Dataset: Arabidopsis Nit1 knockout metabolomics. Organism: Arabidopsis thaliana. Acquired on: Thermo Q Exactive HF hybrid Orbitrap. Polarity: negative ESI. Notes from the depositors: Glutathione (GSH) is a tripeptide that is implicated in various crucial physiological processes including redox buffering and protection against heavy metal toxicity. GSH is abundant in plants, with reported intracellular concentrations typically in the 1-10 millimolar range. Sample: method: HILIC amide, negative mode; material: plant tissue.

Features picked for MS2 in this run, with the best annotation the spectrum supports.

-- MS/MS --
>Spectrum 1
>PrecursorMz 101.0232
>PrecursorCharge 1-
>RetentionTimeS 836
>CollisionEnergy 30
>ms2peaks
mass=59.0125;height=79 C2H3O2-
mass=73.0282;height=100 C3H5O2-
mass=101.0233;height=48 C4H5O3- precursor
Call: Ion formula C4H5O3-; adduct and structure open. Estimated probability 0.91.

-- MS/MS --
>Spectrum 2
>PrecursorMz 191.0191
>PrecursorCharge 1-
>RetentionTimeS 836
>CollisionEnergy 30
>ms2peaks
mass=57.0334;height=3 C3H5O-
mass=85.0282;height=23 C4H5O2-
mass=87.0075;height=35 C3H3O3-
mass=102.9476;height=2
mass=111.0077;height=100 C5H3O3-
mass=129.0182;height=8 C5H5O4-
mass=191.0191;height=16 C6H7O7- precursor
Call: Neutral formula C6H8O7 ([M-H]-); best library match Citric acid, SMILES O=C(O)CC(O)(CC(=O)O)C(=O)O. Compound class: Carboxylic acids and derivatives.

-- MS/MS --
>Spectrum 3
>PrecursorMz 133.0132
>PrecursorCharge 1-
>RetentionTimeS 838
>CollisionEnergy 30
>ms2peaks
mass=71.0127;height=60 C3H3O2-
mass=72.9919;height=10 C2HO3-
mass=115.0024;height=100 C4H3O4-
mass=133.0137;height=35 C4H5O5- precursor
Call: Ion formula C4H5O5-; adduct and structure open. Estimated probability 0.92.

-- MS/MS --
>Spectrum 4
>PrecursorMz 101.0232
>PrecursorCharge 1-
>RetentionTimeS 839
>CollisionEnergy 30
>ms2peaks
mass=59.0125;height=55 C2H3O2-
mass=71.0123;height=13 C3H3O2-
mass=73.0282;height=100 C3H5O2-
mass=101.0232;height=23 C4H5O3- precursor
Call: Ion formula C4H5O3-; adduct and structure open. Estimated probability 0.91.

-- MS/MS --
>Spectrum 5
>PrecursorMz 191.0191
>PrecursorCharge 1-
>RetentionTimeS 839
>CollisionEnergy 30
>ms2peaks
mass=57.0333;height=4 C3H5O-
mass=85.0283;height=25 C4H5O2-
mass=87.0075;height=37 C3H3O3-
mass=102.9477;height=4
mass=111.0077;height=100 C5H3O3-
mass=129.0184;height=9 C5H5O4-
mass=191.0186;height=17 C6H7O7- precursor
Call: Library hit: Citric acid; C6H8O7; [M-H]-; O=C(O)CC(O)(CC(=O)O)C(=O)O.

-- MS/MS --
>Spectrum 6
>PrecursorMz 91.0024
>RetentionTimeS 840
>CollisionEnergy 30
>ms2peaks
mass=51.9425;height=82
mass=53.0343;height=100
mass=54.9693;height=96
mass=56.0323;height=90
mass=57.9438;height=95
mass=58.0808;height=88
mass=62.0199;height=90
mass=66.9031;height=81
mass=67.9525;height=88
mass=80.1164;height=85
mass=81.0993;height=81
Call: Unknown.

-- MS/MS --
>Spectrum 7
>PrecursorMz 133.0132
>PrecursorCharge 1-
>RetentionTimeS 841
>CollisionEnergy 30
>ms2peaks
mass=71.0125;height=57 C3H3O2-
mass=76.9481;height=7
mass=115.0023;height=100 C4H3O4-
mass=133.0130;height=30 C4H5O5- precursor
Call: Ion formula C4H5O5-; adduct and structure open. Estimated probability 0.92.

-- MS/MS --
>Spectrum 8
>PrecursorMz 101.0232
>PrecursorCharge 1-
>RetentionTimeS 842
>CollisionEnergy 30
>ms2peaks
mass=59.0126;height=94 C2H3O2-
mass=71.0126;height=21 C3H3O2-
mass=73.0282;height=100 C3H5O2-
mass=96.1047;height=13
mass=101.0230;height=26 C4H5O3- precursor
Call: Ion formula C4H5O3-; adduct and structure open. Estimated probability 0.91.

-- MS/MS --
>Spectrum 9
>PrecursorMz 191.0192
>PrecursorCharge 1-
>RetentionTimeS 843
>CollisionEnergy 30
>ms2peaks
mass=57.0333;height=5 C3H5O-
mass=85.0282;height=25 C4H5O2-
mass=87.0075;height=40 C3H3O3-
mass=102.9476;height=4
mass=111.0076;height=100 C5H3O3-
mass=129.0184;height=7 C5H5O4-
mass=173.0091;height=2 C6H5O6-
mass=191.0186;height=16 C6H7O7- precursor
Call: C6H8O7, seen as [M-H]-. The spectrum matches Citric acid, O=C(O)CC(O)(CC(=O)O)C(=O)O (MSI level 2). Compound class: Organic acids and derivatives > Carboxylic acids and derivatives.

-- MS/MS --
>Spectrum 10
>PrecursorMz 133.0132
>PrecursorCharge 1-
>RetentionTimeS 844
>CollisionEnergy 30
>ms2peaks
mass=71.0126;height=66 C3H3O2-
mass=86.9083;height=7
mass=115.0024;height=100 C4H3O4-
mass=133.0134;height=27 C4H5O5- precursor
Call: Ion formula C4H5O5-; adduct and structure open. Estimated probability 0.92.

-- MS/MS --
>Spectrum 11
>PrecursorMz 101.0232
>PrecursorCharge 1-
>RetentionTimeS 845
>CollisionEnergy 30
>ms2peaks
mass=59.0124;height=48 C2H3O2-
mass=71.0123;height=15 C3H3O2-
mass=73.0282;height=100 C3H5O2-
mass=101.0230;height=51 C4H5O3- precursor
Call: Ion formula C4H5O3-; adduct and structure open. Estimated probability 0.91.

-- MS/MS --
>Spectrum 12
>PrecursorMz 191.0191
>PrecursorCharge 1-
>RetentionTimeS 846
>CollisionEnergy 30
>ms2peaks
mass=57.0334;height=5 C3H5O-
mass=85.0282;height=25 C4H5O2-
mass=87.0075;height=42 C3H3O3-
mass=102.9478;height=3
mass=111.0076;height=100 C5H3O3-
mass=129.0186;height=8 C5H5O4-
mass=191.0192;height=16 C6H7O7- precursor
Call: [M-H]- of Citric acid (C6H8O7); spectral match. O=C(O)CC(O)(CC(=O)O)C(=O)O

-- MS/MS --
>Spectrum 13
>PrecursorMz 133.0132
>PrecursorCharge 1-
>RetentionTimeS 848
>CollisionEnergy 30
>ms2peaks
mass=71.0126;height=47 C3H3O2-
mass=105.1201;height=7
mass=115.0027;height=100 C4H3O4-
mass=133.0135;height=33 C4H5O5- precursor
Call: Ion formula C4H5O5-; adduct and structure open. Estimated probability 0.92.

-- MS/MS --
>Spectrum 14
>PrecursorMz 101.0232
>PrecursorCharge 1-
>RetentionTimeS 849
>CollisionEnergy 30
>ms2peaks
mass=59.0125;height=53 C2H3O2-
mass=71.0126;height=17 C3H3O2-
mass=73.0282;height=100 C3H5O2-
mass=101.0231;height=36 C4H5O3- precursor
Call: Ion formula C4H5O3-; adduct and structure open. Estimated probability 0.91.

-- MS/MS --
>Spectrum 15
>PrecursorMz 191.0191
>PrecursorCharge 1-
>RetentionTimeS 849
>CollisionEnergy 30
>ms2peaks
mass=57.0333;height=3 C3H5O-
mass=85.0283;height=25 C4H5O2-
mass=87.0075;height=40 C3H3O3-
mass=102.9480;height=2
mass=111.0076;height=100 C5H3O3-
mass=129.0188;height=7 C5H5O4-
mass=173.0096;height=2
mass=176.0108;height=2
mass=191.0187;height=17 C6H7O7- precursor
Call: Neutral formula C6H8O7 ([M-H]-); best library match Citric acid, SMILES O=C(O)CC(O)(CC(=O)O)C(=O)O.

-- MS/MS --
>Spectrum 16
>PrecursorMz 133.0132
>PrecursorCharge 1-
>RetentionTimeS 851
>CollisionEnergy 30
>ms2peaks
mass=61.9232;height=7
mass=71.0126;height=63 C3H3O2-
mass=99.0012;height=7
mass=106.1032;height=9
mass=115.0026;height=100 C4H3O4-
mass=125.0926;height=9
mass=133.0130;height=17 C4H5O5- precursor
Call: Ion formula C4H5O5-; adduct and structure open. Likely class: Hydroxy acids and derivatives. Estimated probability 0.92.

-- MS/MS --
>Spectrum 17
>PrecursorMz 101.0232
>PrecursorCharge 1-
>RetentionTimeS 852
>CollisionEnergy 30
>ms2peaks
mass=59.0125;height=86 C2H3O2-
mass=71.0124;height=24 C3H3O2-
mass=73.0284;height=100 C3H5O2-
mass=86.9580;height=13
mass=101.0233;height=59 C4H5O3- precursor
Call: Ion formula C4H5O3-; adduct and structure open. Estimated probability 0.91.

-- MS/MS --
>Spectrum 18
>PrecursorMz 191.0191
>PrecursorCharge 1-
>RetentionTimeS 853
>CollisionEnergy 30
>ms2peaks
mass=57.0334;height=3 C3H5O-
mass=85.0283;height=27 C4H5O2-
mass=87.0076;height=38 C3H3O3-
mass=102.9476;height=3
mass=111.0076;height=100 C5H3O3-
mass=129.0183;height=7 C5H5O4-
mass=173.0084;height=2 C6H5O6-
mass=191.0197;height=18 C6H7O7- precursor
Call: Putatively Citric acid (C6H8O7, [M-H]-): O=C(O)CC(O)(CC(=O)O)C(=O)O. Class: Carboxylic acids and derivatives.

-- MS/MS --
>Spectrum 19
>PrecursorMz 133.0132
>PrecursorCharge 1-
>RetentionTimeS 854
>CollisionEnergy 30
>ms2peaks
mass=71.0126;height=74 C3H3O2-
mass=72.9919;height=12 C2HO3-
mass=115.0025;height=100 C4H3O4-
mass=133.0130;height=17 C4H5O5- precursor
Call: Ion formula C4H5O5-; adduct and structure open. Estimated probability 0.92.

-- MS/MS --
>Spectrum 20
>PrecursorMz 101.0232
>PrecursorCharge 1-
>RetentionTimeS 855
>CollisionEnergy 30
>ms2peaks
mass=59.0126;height=62 C2H3O2-
mass=73.0282;height=100 C3H5O2-
mass=101.0233;height=22 C4H5O3- precursor
Call: Ion formula C4H5O3-; adduct and structure open. Estimated probability 0.91.
